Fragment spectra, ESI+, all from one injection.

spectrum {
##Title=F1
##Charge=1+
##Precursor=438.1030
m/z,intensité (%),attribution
69.034,9,C4H5O+
78.034,3,
81.034,15,C5H5O+
85.029,9,C4H5O2+
97.029,8,C5H5O2+
99.044,4,C5H7O2+
106.029,63,C6H4NO+
109.029,32,C6H5O2+
124.039,100,C6H6NO2+
127.039,24,C6H7O3+
153.018,8,C7H5O4+
232.061,3,
250.071,76,C12H12NO5+ (loss of C7H8O6)
268.082,84,C12H14NO6+ (loss of C7H6O5)
420.092,8,C19H18NO10+ (loss of H2O)
438.103,6,C19H20NO11+ (precursor)
}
Ion formula C19H20NO11+; adduct and structure open. Estimated probability 1.00. RT 3.8 min.

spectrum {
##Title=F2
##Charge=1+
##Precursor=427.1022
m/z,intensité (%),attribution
123.044,25,C7H7O2+
139.039,88,C7H7O3+
151.039,4,C8H7O3+
163.039,10,C9H7O3+
179.033,7,C9H7O4+
191.034,10,C10H7O4+
203.034,6,C11H7O4+
233.044,25,C12H9O5+ (loss of C10H10O4)
245.044,11,C13H9O5+ (loss of C9H10O4)
247.060,20,C13H11O5+ (loss of C9H8O4)
251.054,11,C12H11O6+ (loss of C10H8O3)
257.044,27,C14H9O5+ (loss of C8H10O4)
259.060,10,C14H11O5+ (loss of C8H8O4)
269.044,5,C15H9O5+ (loss of C7H10O4)
271.060,6,C15H11O5+ (loss of C7H8O4)
275.055,68,C14H11O6+ (loss of C8H8O3)
283.060,25,C16H11O5+ (loss of C6H8O4)
287.055,100,C15H11O6+ (loss of C7H8O3)
299.054,7,C16H11O6+ (loss of C6H8O3)
301.070,16,C16H13O6+ (loss of C6H6O3)
409.091,39,C22H17O8+ (loss of H2O)
}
C22H19O9+; most likely C22H18O9 as [M+H]+. No structure assigned. Estimated probability 0.96. RT 3.9 min.

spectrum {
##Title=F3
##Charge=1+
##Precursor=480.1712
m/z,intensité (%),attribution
57.034,8,C3H5O+
61.029,5,C2H5O2+
69.034,8,C4H5O+
73.029,37,C3H5O2+
85.029,46,C4H5O2+
87.045,5,C4H7O2+
91.040,3,C3H7O3+
97.029,36,C5H5O2+
115.039,32,C5H7O3+
127.039,21,C6H7O3+
133.050,45,C5H9O4+
137.023,9,C7H5O3+
145.049,39,C6H9O4+
151.112,4,
163.060,9,C6H11O5+
169.049,100,C8H9O4+
169.122,5,
223.059,5,C11H11O5+
241.072,7,C11H13O6+
259.081,6,C11H15O7+
}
Level 3: related to the [M+NH4]+ ion of Gaultherin, COC(=O)c1ccccc1OC1OC(COC2OCC(O)C(O)C2O)C(O)C(O)C1O, with +O (+15.9949 Da). So [M+NH4]+ of C19H26O13. Probably an extra oxygen (hydroxylated or oxidized form); the site is not known. The link is tentative. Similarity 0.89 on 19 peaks. RT 4.0 min.

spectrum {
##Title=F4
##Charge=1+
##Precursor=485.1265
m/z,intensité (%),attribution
317.084,23,C11H18NaO9+ (loss of C8H8O4)
321.058,3,
453.100,100,C18H22NaO12+ (loss of CH4O)
485.127,66,C19H26NaO13+ (precursor)
}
C19H26NaO13+; most likely C19H26O13 as [M+Na]+. No structure assigned. Estimated probability 0.96. RT 4.0 min.

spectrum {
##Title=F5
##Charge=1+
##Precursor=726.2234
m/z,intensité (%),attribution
83.050,8,C5H7O+
93.034,6,C6H5O+
111.044,29,C6H7O2+
121.029,10,C7H5O2+
123.044,3,
129.055,40,C6H9O3+
139.039,76,C7H7O3+
157.050,92,C7H9O4+
175.060,95,C7H11O5+
203.033,3,
245.081,9,C14H13O4+
251.071,5,C16H11O3+
269.080,15,C16H13O4+
273.060,40,C11H13O8+
279.065,17,C17H11O4+
283.060,4,
297.076,100,C17H13O5+
307.061,12,C18H11O5+
325.070,76,C18H13O6+
343.082,16,C18H15O7+
447.113,10,C18H23O13+
499.124,54,C25H23O11+
517.136,11,C25H25O12+
}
C32H40NO18+; most likely C32H36O18 as [M+NH4]+. No structure assigned. Estimated probability 0.91. RT 3.3 min.
Ranked candidates for C32H36O18 [M+NH4]+: O=C(OC1CC(O)(C(=O)O)CC(O)C1O)C1C(C(=O)OC2CC(O)(C(=O)O)CC(O)C2O)C(c2ccc(O)c(O)c2)C1c1ccc(O)c(O)c1 (12%); other (88%)

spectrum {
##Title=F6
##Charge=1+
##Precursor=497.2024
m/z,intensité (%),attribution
85.029,4,C4H5O2+
137.060,21,C8H9O2+
163.075,47,C10H11O2+
167.070,100,C9H11O3+
181.086,3,
317.138,14,C18H21O5+ (loss of C6H12O6)
335.149,3,
}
C24H33O11+; most likely C24H32O11 as [M+H]+. No structure assigned. Estimated probability 0.98. RT 5.0 min.

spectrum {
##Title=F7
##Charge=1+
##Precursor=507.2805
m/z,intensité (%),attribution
73.029,3,
85.029,5,C4H5O2+
95.086,4,
97.029,4,
99.081,4,C6H11O+
107.086,6,C8H11+
121.101,9,C9H13+
133.050,5,C5H9O4+
145.049,4,
177.164,100,C13H21+
195.174,20,C13H23O+
213.185,31,C13H25O2+
}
Ion formula C24H43O11+; adduct and structure open. Likely class: Prenol lipids. Estimated probability 1.00. RT 4.4 min.

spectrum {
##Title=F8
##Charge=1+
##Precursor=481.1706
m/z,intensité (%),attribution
137.060,22,C8H9O2+
147.044,14,C9H7O2+
153.055,100,C8H9O3+
179.070,16,C10H11O3+
319.117,15,C17H19O6+ (loss of C6H10O5)
481.165,16,C23H29O11+ (precursor)
}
Ion formula C23H29O11+; adduct and structure open. Estimated probability 1.00. RT 4.5 min.

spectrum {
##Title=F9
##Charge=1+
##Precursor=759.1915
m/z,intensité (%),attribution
73.993,4,
123.044,12,C7H7O2+
127.039,66,C6H7O3+
135.044,4,
139.039,35,C7H7O3+
163.039,28,C9H7O3+
179.034,24,C9H7O4+
181.050,39,C9H9O4+
247.061,12,C13H11O5+
259.059,4,C14H11O5+
271.060,26,C15H11O5+
272.888,4,
275.056,6,C14H11O6+
287.055,13,C15H11O6+
289.070,100,C15H13O6+
291.087,11,C15H15O6+
301.070,12,C16H13O6+
315.087,4,
323.053,9,
341.066,7,C18H13O7+
391.084,4,
409.092,23,C22H17O8+
411.107,5,C22H19O8+
427.099,8,
433.092,10,C24H17O8+
451.103,6,C24H19O9+
745.934,4,
}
C39H35O16+; most likely C39H34O16 as [M+H]+. No structure assigned. Likely class: Flavonoids. Estimated probability 0.96. RT 4.2 min.

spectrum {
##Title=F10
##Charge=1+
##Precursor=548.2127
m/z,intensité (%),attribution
70.066,100,C4H8N+
165.055,4,C9H9O3+
177.055,13,C10H9O3+
329.102,50,C18H17O6+
386.159,20,C21H24NO6+ (loss of C6H10O5)
548.213,46,C27H34NO11+ (precursor)
}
C27H34NO11+; most likely C27H33NO11 as [M+H]+. No structure assigned. Likely class: Flavonoids. Estimated probability 0.96. RT 3.6 min.

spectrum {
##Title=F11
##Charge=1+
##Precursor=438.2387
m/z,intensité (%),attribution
72.081,3,C4H10N+
147.044,34,C9H7O2+
204.102,66,C12H14NO2+
218.118,6,
221.128,4,C12H17N2O2+
275.175,10,C16H23N2O2+ (loss of C9H9NO2)
292.202,49,C16H26N3O2+ (loss of C9H6O2)
420.228,2,C25H30N3O3+ (loss of H2O)
421.213,3,C25H29N2O4+ (loss of NH3)
438.238,100,C25H32N3O4+ (precursor)
}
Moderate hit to Dicoumaroyl Spermidine, O=C(C=Cc1ccc(O)cc1)NCCCCNCCCNC(=O)C=Cc1ccc(O)cc1; C25H31N3O4 as [M+H]+. The formula is firmer than the structure. (Benzenoids > Benzene and substituted derivatives). RT 4.2 min.

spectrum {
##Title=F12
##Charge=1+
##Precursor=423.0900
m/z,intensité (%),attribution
175.037,9,C8H8NaO3+
227.052,9,C8H12NaO6+ (loss of C9H8O5)
271.042,13,C9H12NaO8+ (loss of C8H8O3)
337.089,14,C14H18NaO8+ (loss of C3H2O3)
379.100,78,C16H20NaO9+ (loss of CO2)
423.089,100,C17H20NaO11+ (precursor)
}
C17H20NaO11+; most likely C17H20O11 as [M+Na]+. No structure assigned. Likely class: Organooxygen compounds. Estimated probability 0.99. RT 4.7 min.
Ranked candidates for C17H20O11 [M+Na]+: COC(=O)c1ccccc1OC1OC(COC(=O)CC(=O)O)C(O)C(O)C1O (in silico) (21%); other (79%)

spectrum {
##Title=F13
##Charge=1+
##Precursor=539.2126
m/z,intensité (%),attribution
137.060,20,C8H9O2+
147.044,9,C9H7O2+
151.039,51,C8H7O3+
163.075,3,
179.070,58,C10H11O3+
189.091,10,C12H13O2+
205.086,3,
217.086,6,C13H13O3+
235.096,14,C13H15O4+
291.101,3,
311.127,5,C19H19O4+
341.138,27,C20H21O5+ (loss of C6H14O7)
359.148,100,C20H23O6+ (loss of C6H12O6)
377.159,12,C20H25O7+ (loss of C6H10O5)
}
C26H35O12+; most likely C26H34O12 as [M+H]+. No structure assigned. Likely class: Lignan glycosides. Estimated probability 0.99. RT 4.2 min.

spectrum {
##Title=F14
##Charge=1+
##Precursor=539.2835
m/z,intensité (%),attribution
71.062,1,
85.971,1,
137.060,2,C8H9O2+
170.068,1,
188.811,1,
193.233,1,
203.052,3,C6H12NaO6+
235.020,1,
294.159,1,
313.124,2,
355.117,1,
357.080,1,C13H18NaO10+ (loss of C13H26)
358.808,1,
359.220,4,C20H32NaO4+ (loss of C6H12O6)
361.235,14,C20H34NaO4+ (loss of C6H10O6)
373.205,1,
454.027,1,
469.240,17,C22H38NaO9+ (loss of C4H6O)
539.282,100,C26H44NaO10+ (precursor)
}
Ion formula C26H44NaO10+; adduct and structure open. Estimated probability 0.96. RT 4.9 min.

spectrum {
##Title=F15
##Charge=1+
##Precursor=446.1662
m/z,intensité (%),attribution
69.034,7,C4H5O+
73.029,9,C3H5O2+
74.099,4,
81.034,9,C5H5O+
85.029,69,C4H5O2+
87.008,5,C3H3O3+
97.029,37,C5H5O2+
99.045,8,C5H7O2+
105.019,36,C3H5O4+
109.029,21,C6H5O2+
127.039,100,C6H7O3+
145.050,71,C6H9O4+
147.029,6,C5H7O5+
153.054,58,C8H9O3+
156.946,4,
159.029,34,C6H7O5+
231.051,22,C9H11O7+
231.072,5,
270.081,5,
}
C19H28NO11+; most likely C19H24O11 as [M+NH4]+. No structure assigned. Likely class: Organooxygen compounds. Estimated probability 0.96. RT 4.7 min.
Ranked candidates for C19H24O11 [M+NH4]+: C=CCc1cc(OC)c(O)c(OC2OC(COC(=O)CC(=O)O)C(O)C(O)C2O)c1 (in silico) (11%); other (89%)

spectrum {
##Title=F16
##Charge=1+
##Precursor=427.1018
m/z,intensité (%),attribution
123.044,15,C7H7O2+
139.039,80,C7H7O3+
151.039,3,
163.039,8,C9H7O3+
179.034,4,
191.034,5,C10H7O4+
203.034,3,
233.044,15,C12H9O5+ (loss of C10H10O4)
245.044,6,C13H9O5+ (loss of C9H10O4)
247.060,20,C13H11O5+ (loss of C9H8O4)
251.055,9,C12H11O6+ (loss of C10H8O3)
255.066,3,
257.044,16,C14H9O5+ (loss of C8H10O4)
259.059,12,
269.046,3,
271.060,5,C15H11O5+ (loss of C7H8O4)
275.055,63,C14H11O6+ (loss of C8H8O3)
283.059,21,C16H11O5+ (loss of C6H8O4)
287.055,100,C15H11O6+ (loss of C7H8O3)
299.055,7,C16H11O6+ (loss of C6H8O3)
301.071,27,C16H13O6+ (loss of C6H6O3)
397.183,6,
409.091,45,C22H17O8+ (loss of H2O)
}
C22H19O9+; most likely C22H18O9 as [M+H]+. No structure assigned. Estimated probability 0.96. RT 3.5 min.

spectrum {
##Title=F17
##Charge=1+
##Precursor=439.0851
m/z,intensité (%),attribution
159.005,4,
191.031,3,
363.069,26,C15H16NaO9+ (loss of C2H4O3)
395.094,7,C16H20NaO10+ (loss of CO2)
407.058,100,C16H16NaO11+ (loss of CH4O)
439.085,66,
}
C17H20NaO12+; most likely C17H20O12 as [M+Na]+. No structure assigned. Likely class: Organooxygen compounds. Estimated probability 0.99. RT 4.8 min.
Ranked candidates for C17H20O12 [M+Na]+: COC(=O)c1c(O)cccc1OC1OC(COC(=O)CC(=O)O)C(O)C(O)C1O (in silico) (8%); COC(=O)c1ccc(OC2OC(COC(=O)CC(=O)O)C(O)C(O)C2O)cc1O (in silico) (3%); other (89%)

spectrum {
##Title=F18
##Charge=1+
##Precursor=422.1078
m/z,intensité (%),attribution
69.034,8,C4H5O+
81.034,12,C5H5O+
85.029,9,C4H5O2+
97.029,8,C5H5O2+
99.044,6,C5H7O2+
106.029,76,C6H4NO+
109.029,27,C6H5O2+
124.039,100,C6H6NO2+
127.039,20,C6H7O3+
137.023,23,C7H5O3+
137.060,4,C8H9O2+
232.060,4,
250.071,82,C12H12NO5+ (loss of C7H8O5)
268.081,88,C12H14NO6+ (loss of C7H6O4)
404.095,56,
422.104,23,C19H20NO10+ (precursor)
}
C19H20NO10+; most likely C19H19NO10 as [M+H]+. No structure assigned. Estimated probability 0.99. RT 4.1 min.

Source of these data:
Sample origin: Persea americana
Instrument: Orbitrap Fusion
Study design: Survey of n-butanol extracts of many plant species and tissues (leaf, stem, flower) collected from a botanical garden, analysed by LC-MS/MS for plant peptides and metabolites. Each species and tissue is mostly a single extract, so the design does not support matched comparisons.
Setting: botanical garden, adult live plants
Material: leaf
Title: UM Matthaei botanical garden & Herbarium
